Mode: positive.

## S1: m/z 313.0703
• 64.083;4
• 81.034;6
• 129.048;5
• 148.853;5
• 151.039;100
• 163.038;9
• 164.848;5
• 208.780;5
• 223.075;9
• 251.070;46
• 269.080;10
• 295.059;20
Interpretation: Ion formula C17H13O6+; adduct and structure open. Confidence 0.99. RT = 1.8 min.
Peak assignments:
- 81.034 = C5H5O+
- 151.039 = C8H7O3+ loss of C9H6O3
- 163.038 = C9H7O3+ loss of C8H6O3
- 223.075 = C15H11O2+ loss of C2H2O4
- 251.070 = C16H11O3+ loss of CH2O3
- 295.059 = C17H11O5+ loss of H2O

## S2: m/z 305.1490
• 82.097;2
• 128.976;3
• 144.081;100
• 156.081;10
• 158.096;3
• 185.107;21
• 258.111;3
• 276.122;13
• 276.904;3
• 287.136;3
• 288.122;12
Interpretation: Ion formula C16H21N2O4+; adduct and structure open. Confidence 0.99. RT = 1.5 min.
Peak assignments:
- 144.081 = C10H10N+ loss of C6H11NO4
- 156.081 = C11H10N+ loss of C5H11NO4
- 185.107 = C12H13N2+ loss of C4H8O4
- 288.122 = C16H18NO4+ loss of NH3
Candidates, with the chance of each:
- NCCc1cn(C2OC(CO)C(O)C(O)C2O)c2ccccc12 as [M+H-H2O]+ (21%)
- OCC1OC(n2c3c(c4ccccc42)CCNC3)C(O)C1O as [M+H]+ (in silico) (9%)
- none of these (70%)

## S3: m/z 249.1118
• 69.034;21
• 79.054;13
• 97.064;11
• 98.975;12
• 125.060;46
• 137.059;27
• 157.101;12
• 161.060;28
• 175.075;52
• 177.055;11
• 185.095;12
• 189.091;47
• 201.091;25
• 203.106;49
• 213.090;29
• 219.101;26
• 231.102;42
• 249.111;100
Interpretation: Ion formula C14H17O4+; adduct and structure open. Confidence 0.99. RT = 1.1 min.
Peak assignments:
- 69.034 = C4H5O+ loss of C10H12O3
- 79.054 = C6H7+ loss of C8H10O4
- 97.064 = C6H9O+ loss of C8H8O3
- 125.060 = C7H9O2+ loss of C7H8O2
- 137.059 = C8H9O2+ loss of C6H8O2
- 157.101 = C12H13+ loss of C2H4O4
- 161.060 = C10H9O2+ loss of C4H8O2
- 175.075 = C11H11O2+ loss of C3H6O2
- 177.055 = C10H9O3+ loss of C4H8O
- 185.095 = C13H13O+ loss of CH2O2 + H2O
- 189.091 = C12H13O2+ loss of C2H4O2
- 201.091 = C13H13O2+ loss of CH4O2
- 203.106 = C13H15O2+ loss of CH2O2
- 213.090 = C14H13O2+ loss of 2 H2O
- 219.101 = C13H15O3+ loss of CH2O
- 231.102 = C14H15O3+ loss of H2O
- 249.111 = precursor

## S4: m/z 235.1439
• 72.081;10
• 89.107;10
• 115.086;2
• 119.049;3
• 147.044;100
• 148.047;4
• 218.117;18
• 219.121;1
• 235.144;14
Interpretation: Level 3: C13H18N2O2 | [M+H]+ | Coumaroyl putrescin or isomer | NCCCCNC(=O)C=Cc1ccc(O)cc1. Compound class: Phenylpropanoids and polyketides / Cinnamic acids and derivatives. RT = 1.1 min.
Peak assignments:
- 89.107 = C4H13N2+ loss of C9H6O2
- 119.049 = C8H7O+ loss of C5H12N2O
- 147.044 = C9H7O2+ loss of C4H12N2
- 218.117 = C13H16NO2+ loss of NH3
- 235.144 = precursor

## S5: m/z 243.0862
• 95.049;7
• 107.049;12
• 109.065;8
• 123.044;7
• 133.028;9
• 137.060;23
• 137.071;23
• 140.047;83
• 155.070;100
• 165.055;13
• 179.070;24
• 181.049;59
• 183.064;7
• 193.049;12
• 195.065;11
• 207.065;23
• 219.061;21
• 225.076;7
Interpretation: Ion C11H15O6+, likely [M+H]+ of C11H14O6; structure open. Class: Organooxygen compounds. Confidence 0.96. RT = 1.2 min.
Peak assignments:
- 95.049 = C6H7O+ loss of C5H8O5
- 107.049 = C7H7O+ loss of C4H8O5
- 109.065 = C7H9O+ loss of C4H6O5
- 123.044 = C7H7O2+ loss of C4H8O4
- 133.028 = C8H5O2+ loss of C3H10O4
- 137.060 = C8H9O2+ loss of C3H6O4
- 140.047 = C7H8O3+•
- 155.070 = C8H11O3+ loss of C3H4O3
- 165.055 = C9H9O3+ loss of C2H6O3
- 179.070 = C10H11O3+ loss of CH2O2 + H2O
- 181.049 = C9H9O4+ loss of C2H6O2
- 193.049 = C10H9O4+ loss of CH6O2
- 195.065 = C10H11O4+ loss of CH4O2
- 207.065 = C11H11O4+ loss of 2 H2O
- 225.076 = C11H13O5+ loss of H2O
Candidates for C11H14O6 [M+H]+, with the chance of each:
- 2,3-dihydroxy-1-(4-hydroxy-3,5-dimethoxyphenyl)propan-1-one, COc1cc(C(=O)C(O)CO)cc(OC)c1O (48%)
- methyl 2-hydroxy-2-(4-hydroxy-3,5-dimethoxyphenyl)acetate, COC(=O)C(O)c1cc(OC)c(O)c(OC)c1 (4%)
- none of these (48%)

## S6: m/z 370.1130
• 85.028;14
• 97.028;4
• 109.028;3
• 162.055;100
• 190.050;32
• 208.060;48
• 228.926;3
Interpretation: Ion formula C16H20NO9+; adduct and structure open. Confidence 1.00. RT = 1.2 min.
Peak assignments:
- 85.028 = C4H5O2+
- 97.028 = C5H5O2+
- 162.055 = C9H8NO2+
- 190.050 = C10H8NO3+ loss of C6H12O6
- 208.060 = C10H10NO4+ loss of C6H10O5

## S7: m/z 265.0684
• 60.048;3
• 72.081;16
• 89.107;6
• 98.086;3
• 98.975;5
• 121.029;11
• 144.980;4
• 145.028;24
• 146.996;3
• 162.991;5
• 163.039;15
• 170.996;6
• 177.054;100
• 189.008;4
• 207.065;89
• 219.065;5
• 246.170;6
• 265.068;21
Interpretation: Ion C11H14NaO6+, likely [M+Na]+ of C11H14O6; structure open. Class: Organooxygen compounds. Another ion of the same compound would help confirm this. Confidence 0.93. RT = 1.2 min.
Peak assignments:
- 121.029 = C7H5O2+ loss of C4H9NaO4
- 145.028 = C9H5O2+ loss of C2H9NaO4
- 163.039 = C9H7O3+ loss of C2H7NaO3
- 177.054 = C10H9O3+ loss of CH5NaO3
- 207.065 = C11H11O4+ loss of H3NaO2
- 265.068 = precursor

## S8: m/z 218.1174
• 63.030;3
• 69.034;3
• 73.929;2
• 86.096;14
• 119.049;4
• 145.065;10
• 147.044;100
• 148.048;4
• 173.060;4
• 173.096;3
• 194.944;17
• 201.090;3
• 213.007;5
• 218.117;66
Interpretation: Tentative composition C13H16NO2+. Confidence 0.74. RT = 1.2 min.
Peak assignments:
- 86.096 = C5H12N+ loss of C8H4O2
- 145.065 = C10H9O+ loss of C3H7NO
- 147.044 = C9H7O2+ loss of C4H9N
- 218.117 = precursor

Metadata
Source given for the study: C57BL/6N
Instrument: Q Exactive
This injection: extract: methanol-water (1:1); latitude and longitude as deposited: 42.06 N, 87.67 W; method: C18 reverse phase, positive mode, Q Exactive; time: post stress; material: rodent bedding
Project: ONR Primary - Stool
Accession: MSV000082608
